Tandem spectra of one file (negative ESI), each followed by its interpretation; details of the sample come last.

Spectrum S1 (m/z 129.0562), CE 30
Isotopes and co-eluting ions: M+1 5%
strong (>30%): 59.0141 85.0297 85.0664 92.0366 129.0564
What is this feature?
The ion is C6H9O3-. Estimated probability 1.00. RT 0.1 min.
Peak formulas, by exact mass: 59.0141 C2H3O2- loss of C4H6O; 85.0297 C4H5O2- loss of C2H4O; 85.0664 C5H9O- loss of CO2; 129.0564 C6H9O3- precursor

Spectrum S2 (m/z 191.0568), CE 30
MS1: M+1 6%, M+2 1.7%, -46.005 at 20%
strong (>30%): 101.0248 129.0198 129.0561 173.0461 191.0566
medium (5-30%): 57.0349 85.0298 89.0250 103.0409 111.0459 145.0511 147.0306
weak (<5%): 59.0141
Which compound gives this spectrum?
The ion is C7H11O6-. Estimated probability 1.00. RT 0.2 min.
Peak formulas, by exact mass: 57.0349 C3H5O-; 59.0141 C2H3O2-; 85.0298 C4H5O2-; 89.0250 C3H5O3-; 101.0248 C4H5O3- loss of C3H6O3; 103.0409 C4H7O3- loss of C3H4O3; 111.0459 C6H7O2- loss of CH4O4; 129.0198 C5H5O4- loss of C2H6O2; 129.0561 C6H9O3- loss of CH2O3; 145.0511 C6H9O4- loss of CH2O2; 147.0306 C5H7O5- loss of C2H4O; 173.0461 C7H9O5- loss of H2O; 191.0566 C7H11O6- precursor

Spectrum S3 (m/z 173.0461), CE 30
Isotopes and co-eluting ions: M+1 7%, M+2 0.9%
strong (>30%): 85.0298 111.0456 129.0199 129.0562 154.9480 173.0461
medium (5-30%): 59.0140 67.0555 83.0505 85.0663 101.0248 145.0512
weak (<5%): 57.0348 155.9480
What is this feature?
C7H9O5-; most likely C7H10O5 as [M-H]-. No structure assigned. Estimated probability 0.99. RT 0.3 min.
Chance of each structure for C7H10O5 [M-H]-: 2-Oxoheptanedioic acid, O=C(O)CCCCC(=O)C(=O)O: 30%; C=C(C(=O)O)C(O)CCC(=O)O (in silico): 5%; 2-(2-oxoethyl)pentanedioic acid, O=CCC(CCC(=O)O)C(=O)O: 4%; O=C(O)CCC1OC(=O)CC1O (in silico): 3%; something else: 58%
Peak formulas, by exact mass: 57.0348 C3H5O-; 59.0140 C2H3O2-; 67.0555 C5H7-; 83.0505 C5H7O- loss of C2H2O4; 85.0298 C4H5O2- loss of C3H4O3; 85.0663 C5H9O- loss of C2O4; 101.0248 C4H5O3- loss of C3H4O2; 111.0456 C6H7O2- loss of CH2O3; 129.0199 C5H5O4- loss of C2H4O; 129.0562 C6H9O3- loss of CO2; 145.0512 C6H9O4- loss of CO; 173.0461 C7H9O5- precursor

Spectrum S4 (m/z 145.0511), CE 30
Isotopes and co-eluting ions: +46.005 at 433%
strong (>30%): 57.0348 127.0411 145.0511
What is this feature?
The ion is C6H9O4-. Estimated probability 0.99. RT 0.4 min.
Peak formulas, by exact mass: 57.0348 C3H5O- loss of C3H4O3; 127.0411 C6H7O3- loss of H2O; 145.0511 C6H9O4- precursor

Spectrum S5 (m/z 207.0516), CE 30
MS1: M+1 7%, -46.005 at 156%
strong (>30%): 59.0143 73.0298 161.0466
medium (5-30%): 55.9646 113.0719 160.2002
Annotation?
The ion is C7H11O7-. Estimated probability 1.00. RT 0.6 min.
Peak formulas, by exact mass: 59.0143 C2H3O2-; 73.0298 C3H5O2-; 161.0466 C6H9O5- loss of CH2O2

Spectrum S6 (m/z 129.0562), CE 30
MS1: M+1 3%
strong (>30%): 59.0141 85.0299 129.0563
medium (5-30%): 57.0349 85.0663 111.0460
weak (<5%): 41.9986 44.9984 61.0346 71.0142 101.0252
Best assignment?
The ion is C6H9O3-. Estimated probability 1.00. RT 0.6 min.
Peak formulas, by exact mass: 57.0349 C3H5O- loss of C3H4O2; 59.0141 C2H3O2- loss of C4H6O; 85.0299 C4H5O2- loss of C2H4O; 85.0663 C5H9O- loss of CO2; 111.0460 C6H7O2- loss of H2O; 129.0563 C6H9O3- precursor

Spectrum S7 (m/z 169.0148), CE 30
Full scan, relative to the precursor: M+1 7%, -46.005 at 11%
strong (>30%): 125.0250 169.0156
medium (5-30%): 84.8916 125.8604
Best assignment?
The ion is C7H5O5-. Estimated probability 1.00. RT 0.6 min.
Peak formulas, by exact mass: 125.0250 C6H5O3- loss of CO2; 169.0156 C7H5O5- precursor

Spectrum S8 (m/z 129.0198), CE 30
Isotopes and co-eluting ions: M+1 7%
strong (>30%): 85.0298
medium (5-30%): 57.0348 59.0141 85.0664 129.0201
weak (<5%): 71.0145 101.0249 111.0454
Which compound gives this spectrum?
The ion is C5H5O4-. Estimated probability 1.00. RT 0.6 min.
Peak formulas, by exact mass: 57.0348 C3H5O- loss of C2O3; 59.0141 C2H3O2- loss of C3H2O2; 85.0298 C4H5O2- loss of CO2; 129.0201 C5H5O4- precursor

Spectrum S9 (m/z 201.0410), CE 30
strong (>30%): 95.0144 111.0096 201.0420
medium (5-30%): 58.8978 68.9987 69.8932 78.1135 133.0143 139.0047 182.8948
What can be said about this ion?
The ion is C8H9O6-. Estimated probability 0.96. RT 0.7 min.
Chance of each structure for C8H10O6 [M-H]-: 2-hydroxy-2-(2-hydroxypropyl)-1,3-dioxepine-4,7-dione, CC(O)CC1(O)OC(=O)C=CC(=O)O1: 27%; 2-(1,2-dihydroxypropyl)-1,3-dioxepine-4,7-dione, CC(O)C(O)C1OC(=O)C=CC(=O)O1: 20%; COC(=O)C(O)C1CC(=O)C(O)=C1O: 15%; something else: 38%
Peak formulas, by exact mass: 68.9987 C3HO2-; 95.0144 C5H3O2-; 111.0096 C5H3O3- loss of C3H6O3; 133.0143 C4H5O5- loss of C4H4O; 201.0420 C8H9O6- precursor

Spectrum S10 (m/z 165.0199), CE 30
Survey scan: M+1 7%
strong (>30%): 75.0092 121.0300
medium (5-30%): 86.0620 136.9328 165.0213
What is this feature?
C8H5O4-; most likely C8H6O4 as [M-H]-. No structure assigned. Estimated probability 0.98. RT 0.7 min.
Chance of each structure for C8H6O4 [M-H]-: Terephthalic acid, O=C(O)c1ccc(C(=O)O)cc1: 36%; something else: 64%
Peak formulas, by exact mass: 121.0300 C7H5O2- loss of CO2; 165.0213 C8H5O4- precursor

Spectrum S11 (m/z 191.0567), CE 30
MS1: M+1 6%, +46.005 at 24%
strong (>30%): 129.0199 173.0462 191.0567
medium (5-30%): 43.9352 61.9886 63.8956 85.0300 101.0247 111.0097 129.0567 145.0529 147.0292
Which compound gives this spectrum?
The ion is C7H11O6-. Estimated probability 1.00. RT 0.8 min.
Peak formulas, by exact mass: 85.0300 C4H5O2-; 101.0247 C4H5O3- loss of C3H6O3; 111.0097 C5H3O3- loss of C2H8O3; 129.0199 C5H5O4- loss of C2H6O2; 129.0567 C6H9O3- loss of CH2O3; 173.0462 C7H9O5- loss of H2O; 191.0567 C7H11O6- precursor

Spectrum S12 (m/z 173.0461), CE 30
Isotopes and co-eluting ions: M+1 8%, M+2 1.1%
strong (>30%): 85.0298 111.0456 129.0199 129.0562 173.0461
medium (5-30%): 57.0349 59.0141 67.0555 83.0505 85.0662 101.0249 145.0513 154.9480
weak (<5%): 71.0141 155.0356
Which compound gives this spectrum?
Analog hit: 3-Hydroxyglutaric acid | O=C(O)CC(O)CC(=O)O | [M-H]- | delta +26.0157 | +C2H2. Ion C7H9O5-, neutral C7H10O5. Treat the relationship as a lead only. RT 1.1 min.
Peak formulas, by exact mass: 57.0349 C3H5O-; 59.0141 C2H3O2-; 67.0555 C5H7-; 71.0141 C3H3O2-; 83.0505 C5H7O- loss of C2H2O4; 85.0298 C4H5O2- loss of C3H4O3; 101.0249 C4H5O3- loss of C3H4O2; 111.0456 C6H7O2- loss of CH2O3; 129.0199 C5H5O4- loss of C2H4O; 129.0562 C6H9O3- loss of CO2; 155.0356 C7H7O4- loss of H2O; 173.0461 C7H9O5- precursor

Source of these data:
Acquired on: Thermo Orbitrap Exploris 120
Group: thermophile
Material: sterilized milk culture
Method: negative ion mode
Treatment: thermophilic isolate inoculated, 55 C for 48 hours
Strain: isolate BR2
Run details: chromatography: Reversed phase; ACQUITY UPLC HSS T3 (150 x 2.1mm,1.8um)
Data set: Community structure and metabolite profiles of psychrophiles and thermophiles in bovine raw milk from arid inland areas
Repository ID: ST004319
